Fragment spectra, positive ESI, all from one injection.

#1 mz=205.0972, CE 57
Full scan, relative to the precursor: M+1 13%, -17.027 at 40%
188.071 999 C11H10NO2+ loss of NH3
146.060 629 C9H8NO+ loss of C2H5NO
118.065 397 C8H8N+ loss of C3H5NO2
91.055 188 C7H7+ loss of C4H6N2O2
115.054 167 C9H7+ loss of C2H6N2O2
144.081 150 C10H10N+ loss of CH3NO2
117.058 122 C8H7N+•
143.073 116 C10H9N+•
132.081 90 C9H10N+ loss of C2H3NO2
159.092 84 C10H11N2+ tryptophan immonium
130.065 74 C9H8N+ indolylmethyl (quinolinium)
142.065 63 C10H8N+ loss of CH5NO2
170.060 52 C11H8NO+ loss of H2O + NH3
205.097 28 precursor
Assignment: Putatively Tryptophan (C11H12N2O2, [M+H]+): NC(Cc1c[nH]c2ccccc12)C(=O)O. Retention time: 2.3 min.

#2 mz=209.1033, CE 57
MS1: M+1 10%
209.103 999 precursor
110.072 641 C5H8N3+ loss of C4H5NO2
82.053 296
136.087 231 C7H10N3+ loss of C2H3NO2
181.108 189 C8H13N4O+ loss of CO
81.045 135 C4H5N2+ loss of C5H8N2O2
83.061 134 C4H7N2+ loss of C5H6N2O2
166.061 103 C7H8N3O2+ loss of C2H5N
93.045 93 C5H5N2+ loss of C4H8N2O2
192.077 73
95.061 59 C5H7N2+ loss of C4H6N2O2
164.082 33 C8H10N3O+ loss of CH3NO
56.050 28 C3H6N+ loss of C6H7N3O2
138.067 17 C6H8N3O+ loss of C3H5NO
Assignment: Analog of Cyclo(his-pro) (O=C1NC(Cc2cnc[nH]2)C(=O)N2CCCC12); mass difference -26.0157, -C2H2. Ion C9H13N4O2+, neutral C9H12N4O2. Most simply C2H2 fewer, position undetermined. Treat the relationship as a lead only. Retention time: 2.3 min.

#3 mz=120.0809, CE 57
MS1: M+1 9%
120.081 999 precursor
103.055 601 C8H7+ loss of NH3
95.049 142
91.055 115 C7H7+ loss of CH3N
93.070 107 C7H9+ loss of HCN
105.045 54
53.039 45 C4H5+ loss of C4H5N
77.039 22
118.065 18
102.047 10
51.024 8
79.055 7
Assignment: The ion is C8H10N+. May be an in-source fragment. (p = 1.00). Retention time: 2.3 min.

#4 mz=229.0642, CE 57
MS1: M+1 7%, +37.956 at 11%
229.064 999 precursor
70.066 698 C4H8N+ loss of C5H5NO3S
212.038 686 C9H10NO3S+ loss of NH3
116.071 392 C5H10NO2+ loss of C4H3NOS
86.097 274
158.027 176 C6H8NO2S+ loss of C3H5NO
108.045 151 C6H6NO+ loss of C3H7NO2S
58.996 143 C2H3S+ loss of C7H10N2O3
82.066 137 C5H8N+ loss of C4H5NO3S
80.050 110 C5H6N+ loss of C4H7NO3S
212.147 105
125.071 81 C6H9N2O+ loss of C3H4O2S
186.058 80 C8H12NO2S+ loss of HNCO
72.081 54 C4H10N+ loss of C5H3NO3S
Assignment: Tentative composition C9H13N2O3S+. (p = 0.74). Retention time: 2.3 min.

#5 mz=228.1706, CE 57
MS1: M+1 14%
228.171 999 precursor
211.144 623 C11H19N2O2+ loss of NH3
127.087 288 C6H11N2O+ loss of C5H11NO
72.081 287 C4H10N+ loss of C7H12N2O2
84.081 266 C5H10N+ loss of C6H12N2O2
85.040 210 C3H5N2O+ loss of C8H17NO
99.092 165 C5H11N2+ loss of C6H11NO2
183.149 120 C10H19N2O+ loss of CH3NO
82.066 95 C5H8N+ loss of C6H14N2O2
55.055 84 C4H7+ loss of C7H15N3O2
112.076 83 C6H10NO+ loss of C5H12N2O
113.035 66 C4H5N2O2+ loss of C7H17N
138.128 64 C9H16N+ loss of C2H6N2O2
67.055 52 C5H7+ loss of C6H15N3O2
Assignment: The ion is C11H22N3O2+. Likely class: Carboxylic acids and derivatives. (p = 0.97). Retention time: 2.3 min.
Possible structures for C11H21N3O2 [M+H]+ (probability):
3-(4-aminobutyl)-6-propan-2-ylpiperazine-2,5-dione, CC(C)C1NC(=O)C(CCCCN)NC1=O (in silico) 10%
not listed 90%

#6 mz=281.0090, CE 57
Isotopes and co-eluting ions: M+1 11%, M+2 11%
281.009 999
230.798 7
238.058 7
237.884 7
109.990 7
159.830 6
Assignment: Not annotated. Retention time: 2.3 min.

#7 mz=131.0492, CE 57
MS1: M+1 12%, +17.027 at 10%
103.055 999 C8H7+ loss of CO
95.049 141
105.045 57
53.039 54
114.092 43
72.081 39
77.039 31
131.050 23 precursor
51.024 20
102.047 11
Assignment: The ion is C9H7O+. (p = 1.00). Retention time: 2.3 min.

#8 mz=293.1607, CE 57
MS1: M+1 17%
293.161 999 precursor
219.161 488 C12H19N4+ loss of C2H2O3
95.061 469 C5H7N2+ loss of C9H14N2O3
247.155 446 C13H19N4O+ loss of CH2O2
83.061 355 C4H7N2+
275.150 176 C14H19N4O2+ loss of H2O
137.107 166 C8H13N2+ loss of C6H8N2O3
69.045 166 C3H5N2+
68.050 131 C4H6N+
134.071 122 C7H8N3+ loss of C7H13NO3
139.123 118 C8H15N2+ loss of C6H6N2O3
81.045 112 C4H5N2+
136.087 98 C7H10N3+ loss of C7H11NO3
124.087 81 C6H10N3+ loss of C8H11NO3
Assignment: Tentative composition C14H21N4O3+. (p = 0.52). Retention time: 2.3 min.

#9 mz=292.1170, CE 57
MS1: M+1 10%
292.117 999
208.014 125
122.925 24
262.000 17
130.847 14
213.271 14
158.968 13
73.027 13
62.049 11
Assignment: Not annotated. Retention time: 2.3 min.

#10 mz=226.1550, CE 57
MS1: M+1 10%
226.155 999 precursor
209.129 854 C11H17N2O2+ loss of NH3
70.066 792 C4H8N+ loss of C7H12N2O2
125.071 404 C6H9N2O+ loss of C5H11NO
84.081 229 C5H10N+ loss of C6H10N2O2
154.074 99 C7H10N2O2+•
181.134 76 C10H17N2O+ loss of CH3NO
153.066 44 C7H9N2O2+ loss of C4H11N
67.055 39 C5H7+ loss of C6H13N3O2
98.061 29
112.076 28
97.076 16
167.082 14
136.112 12
Assignment: Likely formula C11H19N3O2 ([M+H]+, ion C11H20N3O2+). (p = 0.83). Retention time: 2.3 min.
Possible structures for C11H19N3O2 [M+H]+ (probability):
NCCCCC1NC(=O)C2CCCN2C1=O 30%
not listed 70%

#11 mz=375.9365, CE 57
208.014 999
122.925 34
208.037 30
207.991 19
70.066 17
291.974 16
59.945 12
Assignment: Not annotated. Retention time: 2.3 min.

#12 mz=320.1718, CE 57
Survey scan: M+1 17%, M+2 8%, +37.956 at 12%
320.172 999 precursor
261.123 268 C14H17N2O3+ loss of CH5N3
107.049 236 C7H7O+
98.060 227 C5H8NO+
233.128 199 C13H17N2O2+ loss of C2H5N3O
85.040 127 C3H5N2O+
91.055 105 C7H7+
70.066 95 C4H8N+
216.102 85 C13H14NO2+ loss of C2H8N4O
136.076 81 C8H10NO+ loss of C7H12N4O2
134.060 69 C8H8NO+ loss of C7H14N4O2
303.145 44 C15H19N4O3+ loss of NH3
155.081 42 C7H11N2O2+ loss of C8H11N3O
119.049 42 C8H7O+
Assignment: Likely formula C15H21N5O3 ([M+H]+, ion C15H22N5O3+). (p = 0.98). Retention time: 2.3 min.
Possible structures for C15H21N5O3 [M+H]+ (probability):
N=C(N)NCCCC1NC(=O)C(Cc2ccc(O)cc2)NC1=O 50%
not listed 50%

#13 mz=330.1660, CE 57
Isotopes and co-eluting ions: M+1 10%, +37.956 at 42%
106.050 999 C3H8NO3+
86.097 802 C5H12N+
84.045 551 C4H6NO+
312.156 471 C14H22N3O5+ loss of H2O
197.129 453 C10H17N2O2+ loss of C4H7NO4
60.045 387 C2H6NO+
211.108 222 C10H15N2O3+ loss of C4H9NO3
141.102 219 C7H13N2O+ loss of C7H11NO5
225.123 143 C11H17N2O3+ loss of C3H7NO3
85.040 135 C3H5N2O+
72.081 123 C4H10N+
56.050 111 C3H6N+
74.061 99 C3H8NO+
88.040 95 C3H6NO2+
Assignment: The ion is C14H24N3O6+. (p = 0.99). Retention time: 2.4 min.

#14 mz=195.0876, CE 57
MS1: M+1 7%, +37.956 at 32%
195.088 999 precursor
110.072 543 C5H8N3+ loss of C3H3NO2
122.071 498 C6H8N3+ loss of C2H3NO2
82.053 484
167.093 348 C7H11N4O+ loss of CO
81.045 210 C4H5N2+ loss of C4H6N2O2
95.061 182 C5H7N2+ loss of C3H4N2O2
150.066 151 C7H8N3O+ loss of CH3NO
83.061 140 C4H7N2+ loss of C4H4N2O2
178.061 112 C8H8N3O2+ loss of NH3
93.045 108 C5H5N2+ loss of C3H6N2O2
68.050 60 C4H6N+ loss of C4H5N3O2
70.066 44 C4H8N+ loss of C4H3N3O2
54.034 37 C3H4N+ loss of C5H7N3O2
Assignment: The ion is C8H11N4O2+. Likely class: Carboxylic acids and derivatives. (p = 1.00). Retention time: 2.4 min.

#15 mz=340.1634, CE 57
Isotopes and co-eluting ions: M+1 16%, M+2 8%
340.163 999 precursor
58.066 123 C3H8N+
84.081 37 C5H10N+
70.066 30 C4H8N+
232.026 23
196.240 20
54.982 19
Assignment: Likely formula C14H27N3O4 ([M+K]+, ion C14H27KN3O4+). Another ion of the same compound would help confirm this. (p = 0.92). Retention time: 2.4 min.

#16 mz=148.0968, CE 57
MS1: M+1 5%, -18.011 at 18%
56.050 999 C3H6N+ loss of C3H8O3
58.066 915 C3H8N+ loss of C3H6O3
102.055 856 C4H8NO2+ loss of C2H6O
102.092 740 C5H12NO+ loss of CH2O2
74.024 496 C2H4NO2+ loss of C4H10O
74.060 450 C3H8NO+ loss of C3H6O2
84.045 149 C4H6NO+ loss of C2H8O2
148.097 126 precursor
59.050 122 C3H7O+ loss of C3H7NO2
85.029 45 C4H5O2+ loss of C2H9NO
77.064 24
Assignment: The ion is C6H14NO3+. (p = 1.00). Retention time: 2.4 min.

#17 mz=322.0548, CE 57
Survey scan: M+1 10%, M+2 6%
322.055 999 precursor
120.081 647 C8H10N+
72.081 455 C4H10N+
219.150 280
247.144 158
223.107 152
103.054 133
55.055 102 C4H7+
190.012 102 C5H5KN5O+ loss of C5H8O4
166.086 32
57.058 28
93.070 27 C7H9+
91.055 24
157.098 16
Assignment: Likely formula C10H13N5O5 ([M+K]+, ion C10H13KN5O5+). Likely class: Purine nucleosides. Another ion of the same compound would help confirm this. (p = 0.93). Retention time: 2.4 min.

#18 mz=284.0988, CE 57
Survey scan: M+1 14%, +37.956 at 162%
152.057 999 C5H6N5O+ loss of C5H8O4
153.041 167 C5H5N4O2+ loss of C5H9NO3
110.035 60 C4H4N3O+ loss of C6H10N2O4
135.030 58 C5H3N4O+ loss of C5H11NO4
128.046 31
55.030 16
107.036 12
152.086 10
82.041 10
Assignment: Likely formula C10H13N5O5 ([M+H]+, ion C10H14N5O5+). Likely class: Purine nucleosides. (p = 1.00). Retention time: 2.4 min.
Possible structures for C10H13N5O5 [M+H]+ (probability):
Guanosine, Nc1nc2c(ncn2C2OC(CO)C(O)C2O)c(=O)[nH]1 43%
not listed 57%

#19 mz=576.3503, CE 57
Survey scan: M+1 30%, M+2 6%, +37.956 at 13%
110.072 999 C5H8N3+
70.066 929 C4H8N+
576.351 503 precursor
326.207 450
251.150 402
83.061 290 C4H7N2+
178.134 271 C10H16N3+
211.144 238 C11H19N2O2+
95.061 192 C5H7N2+
223.155 182
183.149 182 C10H19N2O+
461.287 175 C23H37N6O4+ loss of C5H9NO2
93.045 175 C5H5N2+
116.071 156 C5H10NO2+
Assignment: Likely formula C28H45N7O6 ([M+H]+, ion C28H46N7O6+). (p = 0.97). Retention time: 2.4 min.
Possible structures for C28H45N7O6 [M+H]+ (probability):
CC(C)CC(NC(=O)C1CCCN1C(=O)C(CC(C)C)NC(=O)C(N)Cc1cnc[nH]1)C(=O)N1CCCC1C(=O)O 30%
CC(C)CC(N)C(=O)NC(Cc1cnc[nH]1)C(=O)N1CCCC1C(=O)NC(CC(C)C)C(=O)N1CCCC1C(=O)O (in silico) 4%
not listed 66%

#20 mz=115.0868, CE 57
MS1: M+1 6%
70.066 999 C4H8N+ loss of CH3NO
115.087 125 precursor
97.076 57 C5H9N2+ loss of H2O
Assignment: The ion is C5H11N2O+. (p = 1.00). Retention time: 2.4 min.
Possible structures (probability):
3-aminopiperidin-2-one, NC1CCCNC1=O as [M+H]+ 34%
Ornithine, NCCCC(N)C(=O)O as [M+H-H2O]+ 28%
prolinamide, NC(=O)C1CCCN1 as [M+H]+ 7%
not listed 31%

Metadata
Instrument: Thermo Q Exactive HF hybrid Orbitrap
Run type: medium control
Material: bacterial growth medium
Dose: 20 µM
Treatment: Lobelinehydrochloride
Medium: Brain Heart Infusion
Title: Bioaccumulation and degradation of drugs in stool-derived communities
